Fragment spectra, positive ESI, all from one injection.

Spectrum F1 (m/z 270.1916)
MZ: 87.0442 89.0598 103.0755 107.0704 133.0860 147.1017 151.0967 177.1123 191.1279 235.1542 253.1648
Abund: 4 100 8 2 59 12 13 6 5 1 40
ion: - [C4H9O2+] [C5H11O2+] - [C6H13O3+] [C7H15O3+] [C6H15O4+] [C8H17O4+ (loss of C3H11NO2)] [C9H19O4+ (loss of C2H9NO2)] - [C11H25O6+ (loss of NH3)]
Likely formula C11H24O6 ([M+NH4]+, ion C11H28NO6+). Likely class: Organooxygen compounds. (p = 0.98). RT 186 s.
Possible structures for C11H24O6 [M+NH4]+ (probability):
- CC(CO)OCCOCCOCCOCCO (in silico), p=10%
- CC(O)COCCOCCOCCOCCO, p=10%
- 2,5,8,11,14-Pentaoxahexadecan-16-ol, COCCOCCOCCOCCOCCO, p=7%
- not listed, p=73%

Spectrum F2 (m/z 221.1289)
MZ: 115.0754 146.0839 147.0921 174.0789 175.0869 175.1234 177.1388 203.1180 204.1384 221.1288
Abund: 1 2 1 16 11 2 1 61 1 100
ion: - - - [C10H10N2O+•] [C10H11N2O+ (loss of C2H6O)] - - [C12H15N2O+ (loss of H2O)] - [C12H17N2O2+ precursor]
Likely formula C12H16N2O2 ([M+H]+, ion C12H17N2O2+). (p = 0.93). RT 196 s.

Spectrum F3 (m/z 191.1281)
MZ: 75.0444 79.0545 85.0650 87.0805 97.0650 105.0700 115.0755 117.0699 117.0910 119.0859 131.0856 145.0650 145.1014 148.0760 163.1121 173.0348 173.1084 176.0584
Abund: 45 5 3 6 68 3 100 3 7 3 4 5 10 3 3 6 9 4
ion: [C3H7O2+] [C6H7+] - [C5H11O+] [C6H9O+ (loss of C3H10O3)] - [C6H11O2+ (loss of C3H8O2)] - [C6H13O2+ (loss of C3H6O2)] - - - - - - - - -
Ion formula C9H19O4+; adduct and structure open. (p = 1.00). RT 195 s.

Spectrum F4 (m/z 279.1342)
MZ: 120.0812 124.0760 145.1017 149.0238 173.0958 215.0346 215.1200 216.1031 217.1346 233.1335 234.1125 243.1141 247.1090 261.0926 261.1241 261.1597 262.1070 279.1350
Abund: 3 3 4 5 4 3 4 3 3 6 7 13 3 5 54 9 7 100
ion: [C8H10N+] [C7H10NO+] [C11H13+] [C8H5O3+] [C12H13O+] - - - [C13H17N2O+ (loss of CH2O3)] - [C13H16NO3+ (loss of CH3NO)] - - - [C14H17N2O3+ (loss of H2O)] - [C14H16NO4+ (loss of NH3)] [C14H19N2O4+ precursor]
Ion formula C14H19N2O4+; adduct and structure open. (p = 0.95). RT 195 s.

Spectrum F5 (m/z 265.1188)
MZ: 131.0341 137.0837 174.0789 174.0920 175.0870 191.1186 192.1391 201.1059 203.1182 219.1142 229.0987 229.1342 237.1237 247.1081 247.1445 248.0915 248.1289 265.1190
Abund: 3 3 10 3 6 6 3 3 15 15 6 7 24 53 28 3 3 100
ion: [C5H7O4+] - [C10H10N2O+•] [C11H12NO+ (loss of C2H5NO3)] [C10H11N2O+ (loss of C3H6O3)] [C11H15N2O+ (loss of C2H2O3)] - - [C12H15N2O+ (loss of CH2O3)] - - - [C12H17N2O3+ (loss of CO)] [C13H15N2O3+ (loss of H2O)] - [C13H14NO4+ (loss of NH3)] - [C13H17N2O4+ precursor]
Ion formula C13H17N2O4+; adduct and structure open. (p = 0.99). RT 180 s.

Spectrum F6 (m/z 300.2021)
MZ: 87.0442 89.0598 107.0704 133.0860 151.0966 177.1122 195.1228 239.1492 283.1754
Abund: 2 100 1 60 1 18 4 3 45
ion: - [C4H9O2+ (piece *CCOCCO)] - [C6H13O3+ (piece *CCOCCOCCO)] - - - - [C12H27O7+ (loss of NH3)]
Hexaethylene glycol, OCCOCCOCCOCCOCCOCCO; C12H26O7, [M+NH4]+. No standard was run. Likely class: Organooxygen compounds. (p = 0.95). RT 178 s.
Possible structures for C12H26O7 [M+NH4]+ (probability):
- Hexaethylene glycol, OCCOCCOCCOCCOCCOCCO, p=95%
- not listed, p=5%

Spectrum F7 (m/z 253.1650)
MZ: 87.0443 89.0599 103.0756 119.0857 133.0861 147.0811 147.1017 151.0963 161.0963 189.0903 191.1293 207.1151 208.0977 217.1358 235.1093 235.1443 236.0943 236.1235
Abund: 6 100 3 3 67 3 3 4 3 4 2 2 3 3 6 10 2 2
ion: [C4H7O2+] [C4H9O2+] - - [C6H13O3+] - - [C6H15O4+] - - - - - - - - - -
Likely formula C11H24O6 ([M+H]+, ion C11H25O6+). Likely class: Organooxygen compounds. (p = 0.97). RT 188 s.

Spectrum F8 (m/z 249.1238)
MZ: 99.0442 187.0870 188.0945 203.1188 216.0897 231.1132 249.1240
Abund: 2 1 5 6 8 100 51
ion: - - - [C12H15N2O+ (loss of CH2O2)] - [C13H15N2O2+ (loss of H2O)] [C13H17N2O3+ precursor]
Likely formula C13H16N2O3 ([M+H]+, ion C13H17N2O3+). (p = 0.74). RT 180 s.
Possible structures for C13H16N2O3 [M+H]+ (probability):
- CC1=C(N2CC2)C(=O)C(CCO)=C(N2CC2)C1=O, p=7%
- Cc1c(CO)c2c(n1C)C(=O)C=C(N(C)C)C2=O, p=7%
- not listed, p=86%

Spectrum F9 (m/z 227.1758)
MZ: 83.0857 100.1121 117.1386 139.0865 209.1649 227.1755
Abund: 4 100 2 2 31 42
ion: [C6H11+] [C6H14N+] - - [C12H21N2O+ (loss of H2O)] [C12H23N2O2+ precursor]
Ion formula C12H23N2O2+; adduct and structure open. (p = 1.00). RT 176 s.

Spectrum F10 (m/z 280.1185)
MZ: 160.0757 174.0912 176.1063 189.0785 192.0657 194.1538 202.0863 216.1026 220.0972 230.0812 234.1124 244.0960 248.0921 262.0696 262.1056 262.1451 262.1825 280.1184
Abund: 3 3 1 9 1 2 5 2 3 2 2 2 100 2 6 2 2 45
ion: - - - - - - [C12H12NO2+ (loss of C2H6O3)] - - - - - [C13H14NO4+ (loss of CH4O)] - - - - [C14H18NO5+ precursor]
Ion formula C14H18NO5+; adduct and structure open. (p = 1.00). RT 184 s.

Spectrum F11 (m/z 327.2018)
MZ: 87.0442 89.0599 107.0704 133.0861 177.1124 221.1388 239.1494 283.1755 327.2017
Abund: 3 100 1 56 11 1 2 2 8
ion: - [C4H9O2+] - [C6H13O3+] [C8H17O4+] - - - [C14H31O8+ precursor]
Ion formula C14H31O8+; adduct and structure open. Likely class: Organooxygen compounds. (p = 1.00). RT 198 s.

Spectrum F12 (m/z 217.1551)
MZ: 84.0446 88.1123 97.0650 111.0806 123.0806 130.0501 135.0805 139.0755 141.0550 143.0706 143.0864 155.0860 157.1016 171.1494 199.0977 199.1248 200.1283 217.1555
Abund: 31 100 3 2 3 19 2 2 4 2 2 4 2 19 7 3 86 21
ion: [C4H6NO+] [C5H14N+] - - - [C5H8NO3+ (loss of C5H13N)] - - - - - - - [C9H19N2O+ (loss of CH2O2)] - - [C10H18NO3+ (loss of NH3)] [C10H21N2O3+ precursor]
Likely formula C10H20N2O3 ([M+H]+, ion C10H21N2O3+). Likely class: Carboxylic acids and derivatives. (p = 0.97). RT 190 s.
Possible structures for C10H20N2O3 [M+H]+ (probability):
- 2-amino-5-oxo-5-(pentylamino)pentanoic acid, CCCCCNC(=O)CCC(N)C(=O)O, p=17%
- CC(C)CCNC(=O)CCC(N)C(=O)O (in silico), p=8%
- 2-amino-5-(2-methylbutylamino)-5-oxopentanoic acid, CCC(C)CNC(=O)CCC(N)C(=O)O (in silico), p=5%
- not listed, p=70%

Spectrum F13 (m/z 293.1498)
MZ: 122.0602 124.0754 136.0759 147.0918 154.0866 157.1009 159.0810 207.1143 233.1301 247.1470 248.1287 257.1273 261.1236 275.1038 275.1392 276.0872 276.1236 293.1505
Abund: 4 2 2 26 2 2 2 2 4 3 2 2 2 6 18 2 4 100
ion: [C7H8NO+] [C7H10NO+] [C8H10NO+] [C9H11N2+] [C8H12NO2+] [C12H13+] [C11H11O+] - - - [C14H18NO3+ (loss of CH3NO)] - [C14H17N2O3+ (loss of CH4O)] - [C15H19N2O3+ (loss of H2O)] - [C15H18NO4+ (loss of NH3)] [C15H21N2O4+ precursor]
Ion formula C15H21N2O4+; adduct and structure open. (p = 0.99). RT 194 s.

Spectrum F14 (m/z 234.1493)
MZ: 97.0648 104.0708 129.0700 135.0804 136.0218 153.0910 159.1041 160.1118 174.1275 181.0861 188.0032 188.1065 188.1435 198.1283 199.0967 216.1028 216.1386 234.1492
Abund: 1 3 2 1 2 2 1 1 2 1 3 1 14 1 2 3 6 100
ion: [C6H9O+] [C4H10NO2+] [C10H9+] [C9H11O+ (loss of C5H9NO)] - [C9H13O2+ (loss of C5H7N)] - [C11H14N+ (loss of C3H6O2)] [C12H16N+ (loss of C2H4O2)] - - [C12H14NO+ (loss of C2H6O)] [C13H18N+ (loss of CH2O2)] [C14H16N+ (loss of 2 H2O)] - - [C14H18NO+ (loss of H2O)] [C14H20NO2+ precursor]
Ion formula C14H20NO2+; adduct and structure open. (p = 0.99). RT 188 s.

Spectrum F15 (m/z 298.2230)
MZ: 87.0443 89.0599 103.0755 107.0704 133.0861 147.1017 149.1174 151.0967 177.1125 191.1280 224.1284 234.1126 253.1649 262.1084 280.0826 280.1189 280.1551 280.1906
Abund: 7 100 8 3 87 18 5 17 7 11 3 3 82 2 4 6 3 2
ion: [C4H7O2+] [C4H9O2+] [C5H11O2+] - [C6H13O3+] [C7H15O3+] [C7H17O3+] [C6H15O4+] - - - - [C11H25O6+ (loss of C2H7N)] - - - - -
Likely formula C13H28O6 ([M+NH4]+, ion C13H32NO6+). Likely class: Organooxygen compounds. (p = 0.92). RT 187 s.

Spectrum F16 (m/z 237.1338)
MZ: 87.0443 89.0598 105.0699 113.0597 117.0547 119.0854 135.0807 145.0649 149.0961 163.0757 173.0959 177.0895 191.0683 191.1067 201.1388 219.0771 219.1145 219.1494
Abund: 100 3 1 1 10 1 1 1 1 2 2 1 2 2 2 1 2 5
ion: [C4H7O2+] - - - [C5H9O3+] - - - - - - - - - - - - -
Likely formula C10H20O6 ([M+H]+, ion C10H21O6+). (p = 0.96). RT 197 s.
Possible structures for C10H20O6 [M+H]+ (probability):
- 2-[2-[2-(2-hydroxyethoxy)ethoxy]ethoxy]ethyl acetate, CC(=O)OCCOCCOCCOCCO (in silico), p=13%
- not listed, p=87%

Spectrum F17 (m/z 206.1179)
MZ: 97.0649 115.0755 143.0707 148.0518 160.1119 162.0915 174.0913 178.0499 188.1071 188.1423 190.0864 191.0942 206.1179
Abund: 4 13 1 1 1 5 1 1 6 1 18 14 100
ion: [C6H9O+] [C6H11O2+ (loss of C6H5N)] - - [C11H14N+ (loss of CH2O2)] [C10H12NO+ (loss of C2H4O)] [C11H12NO+ (loss of CH4O)] - [C12H14NO+ (loss of H2O)] - [C11H12NO2+ (loss of CH4)] [C11H13NO2+•] [C12H16NO2+ precursor]
Ion formula C12H16NO2+; adduct and structure open. (p = 1.00). RT 183 s.

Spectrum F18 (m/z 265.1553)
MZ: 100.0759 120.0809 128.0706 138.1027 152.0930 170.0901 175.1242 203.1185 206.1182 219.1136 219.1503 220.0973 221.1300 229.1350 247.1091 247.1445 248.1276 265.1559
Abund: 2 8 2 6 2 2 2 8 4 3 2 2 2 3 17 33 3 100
ion: [C5H10NO+] [C8H10N+] [C6H10NO2+] - - - - [C12H15N2O+ (loss of C2H6O2)] [C12H16NO2+ (loss of C2H5NO)] [C12H15N2O2+ (loss of C2H6O)] [C13H19N2O+ (loss of CH2O2)] [C12H14NO3+ (loss of C2H7N)] - - - [C14H19N2O2+ (loss of H2O)] [C14H18NO3+ (loss of NH3)] [C14H21N2O3+ precursor]
Likely formula C14H20N2O3 ([M+H]+, ion C14H21N2O3+). Likely class: Carboxylic acids and derivatives. (p = 0.94). RT 187 s.

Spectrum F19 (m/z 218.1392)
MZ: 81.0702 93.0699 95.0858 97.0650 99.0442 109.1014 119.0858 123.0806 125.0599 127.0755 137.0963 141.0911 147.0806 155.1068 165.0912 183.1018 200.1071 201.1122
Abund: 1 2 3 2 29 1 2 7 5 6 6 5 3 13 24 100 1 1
ion: - - - - [C5H7O2+] - - [C8H11O+ (loss of C2H9NO3)] [C7H9O2+ (loss of C3H11NO2)] [C7H11O2+ (loss of C3H9NO2)] [C9H13O+ (loss of CH7NO3)] [C8H13O2+ (loss of C2H7NO2)] - [C9H15O2+ (loss of CH5NO2)] [C10H13O2+ (loss of 2 H2O + NH3)] [C10H15O3+ (loss of H2O + NH3)] - -
Likely formula C10H16O4 ([M+NH4]+, ion C10H20NO4+). (p = 0.99). RT 187 s.
Possible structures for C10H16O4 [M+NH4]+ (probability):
- 6,9-dioxo-decanoic acid, CC(=O)CCC(=O)CCCCC(=O)O, p=22%
- not listed, p=78%

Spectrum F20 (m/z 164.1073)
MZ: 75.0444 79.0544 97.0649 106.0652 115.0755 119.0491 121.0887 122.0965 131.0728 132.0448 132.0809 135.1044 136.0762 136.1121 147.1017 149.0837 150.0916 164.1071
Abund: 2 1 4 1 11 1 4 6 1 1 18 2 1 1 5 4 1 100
ion: - - [C6H9O+ (loss of C4H5N)] [C7H8N+ (loss of C3H6O)] - - [C8H11N+•] [C8H12N+ (loss of C2H2O)] - - [C9H10N+ (loss of CH4O)] [C9H13N+•] - - - [C9H11NO+•] [C9H12NO+ (loss of CH2)] [C10H14NO+ precursor]
Ion formula C10H14NO+; adduct and structure open. (p = 0.98). RT 181 s.

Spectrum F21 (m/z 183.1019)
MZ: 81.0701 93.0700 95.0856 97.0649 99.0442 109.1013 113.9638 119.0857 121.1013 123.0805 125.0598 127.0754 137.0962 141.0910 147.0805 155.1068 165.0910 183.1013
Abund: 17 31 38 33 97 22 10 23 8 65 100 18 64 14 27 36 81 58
ion: [C6H9+] [C7H9+ (loss of C3H6O3)] [C7H11+ (loss of C3H4O3)] [C6H9O+ (loss of C4H6O2)] [C5H7O2+ (loss of C5H8O)] [C8H13+ (loss of C2H2O3)] - [C9H11+ (loss of CH2O2 + H2O)] [C9H13+ (loss of CH2O3)] [C8H11O+ (loss of C2H4O2)] [C7H9O2+ (loss of C3H6O)] [C7H11O2+ (loss of C3H4O)] [C9H13O+ (loss of CH2O2)] [C8H13O2+ (loss of C2H2O)] [C10H11O+ (loss of 2 H2O)] [C9H15O2+ (loss of CO)] [C10H13O2+ (loss of H2O)] [C10H15O3+ precursor]
Ion formula C10H15O3+; adduct and structure open. (p = 1.00). RT 186 s.

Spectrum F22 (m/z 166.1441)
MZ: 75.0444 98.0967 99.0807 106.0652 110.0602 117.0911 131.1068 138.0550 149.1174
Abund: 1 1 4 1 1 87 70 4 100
ion: - - - - - [C6H13O2+ (loss of CH7NO)] [C7H15O2+ (loss of H2O + NH3)] - [C7H17O3+ (loss of NH3)]
Likely formula C7H16O3 ([M+NH4]+, ion C7H20NO3+). (p = 0.95). RT 191 s.

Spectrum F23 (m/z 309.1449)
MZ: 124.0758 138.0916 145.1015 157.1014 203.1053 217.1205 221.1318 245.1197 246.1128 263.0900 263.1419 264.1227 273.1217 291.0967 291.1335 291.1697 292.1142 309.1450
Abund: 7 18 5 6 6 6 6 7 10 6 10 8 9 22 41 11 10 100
ion: [C7H10NO+] [C8H12NO+] [C11H13+] [C12H13+] - - - - [C14H16NO3+ (loss of CH5NO2)] - - [C14H18NO4+ (loss of CH3NO)] - - [C15H19N2O4+ (loss of H2O)] - - [C15H21N2O5+ precursor]
Ion formula C15H21N2O5+; adduct and structure open. (p = 0.95). RT 199 s.

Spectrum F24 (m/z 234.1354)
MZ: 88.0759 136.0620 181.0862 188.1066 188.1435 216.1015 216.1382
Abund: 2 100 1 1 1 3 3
ion: - [C5H6N5+ (loss of C6H10O)] - - - - -
Likely formula C11H15N5O ([M+H]+, ion C11H16N5O+). Likely class: Imidazopyrimidines. (p = 0.91). RT 179 s.
Possible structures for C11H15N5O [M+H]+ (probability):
- N-(7H-purin-6-yl)hexanamide, CCCCCC(=O)Nc1ncnc2nc[nH]c12, p=10%
- CC(C)C(C)C(=O)Nc1ncnc2[nH]cnc12 (in silico), p=4%
- CC(C)CCC(=O)Nc1ncnc2nc[nH]c12 (in silico), p=3%
- not listed, p=83%

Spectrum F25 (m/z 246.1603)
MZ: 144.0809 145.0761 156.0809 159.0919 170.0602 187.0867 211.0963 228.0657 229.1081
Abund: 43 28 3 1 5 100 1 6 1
ion: [C10H10N+] [C9H9N2+] - - - [C11H11N2O+ (loss of C3H9N)] - - -
Ion formula C14H20N3O+; adduct and structure open. (p = 0.98). RT 177 s.

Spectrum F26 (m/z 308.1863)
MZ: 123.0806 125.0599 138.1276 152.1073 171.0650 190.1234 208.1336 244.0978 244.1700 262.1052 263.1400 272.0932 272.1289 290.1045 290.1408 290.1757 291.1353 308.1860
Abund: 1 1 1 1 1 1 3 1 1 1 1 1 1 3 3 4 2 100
ion: [C8H11O+] [C7H9O2+] [C9H16N+] [C9H14NO+] [C8H11O4+] [C12H16NO+] [C12H18NO2+] - [C16H22NO+ (loss of CH2O2 + H2O)] - - - - - - [C17H24NO3+ (loss of H2O)] - [C17H26NO4+ precursor]
Ion formula C17H26NO4+; adduct and structure open. (p = 0.90). RT 195 s.

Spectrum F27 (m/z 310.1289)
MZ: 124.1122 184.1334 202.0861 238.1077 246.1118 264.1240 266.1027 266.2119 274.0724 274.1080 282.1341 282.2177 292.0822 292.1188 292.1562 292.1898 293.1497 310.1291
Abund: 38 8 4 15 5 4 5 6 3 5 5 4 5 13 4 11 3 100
ion: [C8H14N+] - [C12H12NO2+] [C12H16NO4+ (loss of C3H4O2)] [C14H16NO3+ (loss of CH2O2 + H2O)] [C14H18NO4+ (loss of CH2O2)] [C13H16NO5+ (loss of C2H4O)] - - [C15H16NO4+ (loss of 2 H2O)] [C14H20NO5+ (loss of CO)] - - [C15H18NO5+ (loss of H2O)] - - - [C15H20NO6+ precursor]
Best ion formula, uncertain: C15H20NO6+. (p = 0.79). RT 179 s.

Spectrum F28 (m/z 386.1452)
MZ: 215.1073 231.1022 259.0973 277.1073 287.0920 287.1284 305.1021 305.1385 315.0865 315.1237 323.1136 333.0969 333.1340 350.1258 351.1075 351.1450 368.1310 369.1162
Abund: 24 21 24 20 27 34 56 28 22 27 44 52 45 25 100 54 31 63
ion: [C14H15O2+] [C14H15O3+] [C15H15O4+] [C15H17O5+] [C16H15O5+ (loss of CH9NO4)] - [C16H17O6+ (loss of CH7NO3)] - [C17H15O6+ (loss of H9NO3)] - [C16H19O7+ (loss of CH5NO2)] [C17H17O7+ (loss of 2 H2O + NH3)] - - [C17H19O8+ (loss of H2O + NH3)] - - -
Likely formula C17H20O9 ([M+NH4]+, ion C17H24NO9+). (p = 0.94). RT 195 s.

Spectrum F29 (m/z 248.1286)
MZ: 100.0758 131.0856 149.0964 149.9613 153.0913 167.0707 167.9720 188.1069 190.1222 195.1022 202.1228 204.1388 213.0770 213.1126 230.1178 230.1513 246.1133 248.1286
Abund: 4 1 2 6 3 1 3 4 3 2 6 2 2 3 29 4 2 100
ion: [C5H10NO+] [C10H11+] [C10H13O+ (loss of C4H5NO2)] - [C9H13O2+ (loss of C5H5NO)] [C9H11O3+ (loss of C5H7N)] - [C12H14NO+ (loss of C2H4O2)] [C12H16NO+ (loss of C2H2O2)] [C11H15O3+ (loss of C3H3N)] [C13H16NO+ (loss of CH2O2)] [C13H18NO+ (loss of CO2)] - - [C14H16NO2+ (loss of H2O)] - - [C14H18NO3+ precursor]
Ion formula C14H18NO3+; adduct and structure open. (p = 1.00). RT 198 s.

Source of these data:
Source given for the study: environmental samples
MS platform: Q Exactive
Preparation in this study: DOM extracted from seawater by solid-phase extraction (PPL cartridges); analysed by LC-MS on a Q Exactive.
Method: Q Exactive LC-MS
Material: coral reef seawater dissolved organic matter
Setting: coral reef
Extract: solid-phase extraction (PPL)
Project: DOM - Curacao Coral Reef
Tags: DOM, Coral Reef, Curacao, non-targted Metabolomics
